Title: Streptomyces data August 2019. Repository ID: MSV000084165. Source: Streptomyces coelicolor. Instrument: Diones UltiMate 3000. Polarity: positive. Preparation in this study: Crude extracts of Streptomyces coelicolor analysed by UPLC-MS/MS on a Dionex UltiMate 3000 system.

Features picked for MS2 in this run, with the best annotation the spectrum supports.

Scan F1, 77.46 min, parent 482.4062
57.071	40.45 (C4H9+)
69.071	2.79
71.087	44.41 (C5H11+)
73.066	3.16
85.102	30.05 (C6H13+)
87.045	2.60
89.060	100.00
97.102	2.86
99.118	5.67 (C7H15+)
107.071	3.02
111.117	3.39
113.133	3.87
117.092	2.64
133.086	66.06
177.112	16.70
195.123	3.45
239.149	4.33
283.175	10.04
-> C25H56NO7+; most likely C25H52O7 as [M+NH4]+. No structure assigned. Class: Organooxygen compounds. Confidence 1.00.
Ranked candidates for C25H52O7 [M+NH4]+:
  CCCCCCCCCCCCCOCCOCCOCCOCCOCCOCCO 0.30
  CC(C)CCCCCCCCCCOCCOCCOCCOCCOCCOCCO 0.11
  not listed 0.59

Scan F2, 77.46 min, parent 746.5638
57.071	33.03 (C4H9+)
69.071	3.23
71.087	33.01 (C5H11+)
73.066	6.76 (C4H9O+)
83.086	2.03
85.102	21.40 (C6H13+)
87.045	12.27 (C4H7O2+)
89.060	100.00 (C4H9O2+)
97.102	2.64
99.117	3.82
107.071	2.76
111.118	2.64
113.133	3.35
117.091	6.04 (C6H13O2+)
127.149	2.18
131.070	3.36
133.086	56.93 (C6H13O3+)
177.112	12.68 (C8H17O4+)
-> C37H80NO13+; most likely C37H76O13 as [M+NH4]+. No structure assigned. Confidence 0.98.
Ranked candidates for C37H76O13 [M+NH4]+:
  CCCCCCCCCCCCCOCCOCCOCCOCCOCCOCCOCCOCCOCCOCCOCCOCCO 0.30
  CC(C)CCCCCCCCCCOCCOCCOCCOCCOCCOCCOCCOCCOCCOCCOCCOCCO 0.06
  not listed 0.64

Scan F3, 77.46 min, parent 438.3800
57.071	43.12 (C4H9+)
69.071	2.47
71.086	47.27 (C5H11+)
73.066	2.29
83.086	2.15
85.102	31.71 (C6H13+)
89.060	100.00
99.118	5.49 (C7H15+)
107.071	3.21
111.117	2.41
113.133	2.85
133.086	60.64
151.097	5.18 (C6H15O4+)
177.112	10.93
195.123	6.60
239.149	22.80
421.355	2.91
-> C23H52NO6+; most likely C23H48O6 as [M+NH4]+. No structure assigned. Class: Organooxygen compounds. Confidence 0.99.
Ranked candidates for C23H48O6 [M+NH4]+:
  2-[2-[2-[2-(2-tridecoxyethoxy)ethoxy]ethoxy]ethoxy]ethanol, CCCCCCCCCCCCCOCCOCCOCCOCCOCCO 0.30
  not listed 0.70

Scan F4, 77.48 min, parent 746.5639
57.071	33.94 (C4H9+)
69.071	3.77
71.086	32.91 (C5H11+)
73.066	6.11 (C4H9O+)
83.086	2.46
85.102	22.08 (C6H13+)
87.045	11.16 (C4H7O2+)
89.060	100.00 (C4H9O2+)
99.118	3.11
107.071	2.19
111.117	2.70
113.133	3.96
117.092	7.48 (C6H13O2+)
131.071	2.66
133.086	55.32 (C6H13O3+)
177.112	10.55 (C8H17O4+)
-> C37H80NO13+; most likely C37H76O13 as [M+NH4]+. No structure assigned. Class: Organooxygen compounds. Confidence 0.98.
Ranked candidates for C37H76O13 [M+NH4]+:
  CCCCCCCCCCCCCOCCOCCOCCOCCOCCOCCOCCOCCOCCOCCOCCOCCO 0.30
  CC(C)CCCCCCCCCCOCCOCCOCCOCCOCCOCCOCCOCCOCCOCCOCCOCCO 0.06
  not listed 0.64

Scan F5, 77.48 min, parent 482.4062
57.071	38.26 (C4H9+)
69.071	2.43
71.086	43.16 (C5H11+)
73.066	2.59
83.086	2.47
85.102	29.08 (C6H13+)
87.045	2.32
89.060	100.00
99.117	6.39 (C7H15+)
107.071	3.09
111.117	3.06
113.133	3.28
117.092	2.48
133.086	63.23
177.112	16.14
195.123	3.57
239.149	4.70
283.175	11.67
-> C25H56NO7+; most likely C25H52O7 as [M+NH4]+. No structure assigned. Confidence 1.00.
Ranked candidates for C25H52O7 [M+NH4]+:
  CCCCCCCCCCCCCOCCOCCOCCOCCOCCOCCO 0.30
  CC(C)CCCCCCCCCCOCCOCCOCCOCCOCCOCCO 0.11
  not listed 0.59
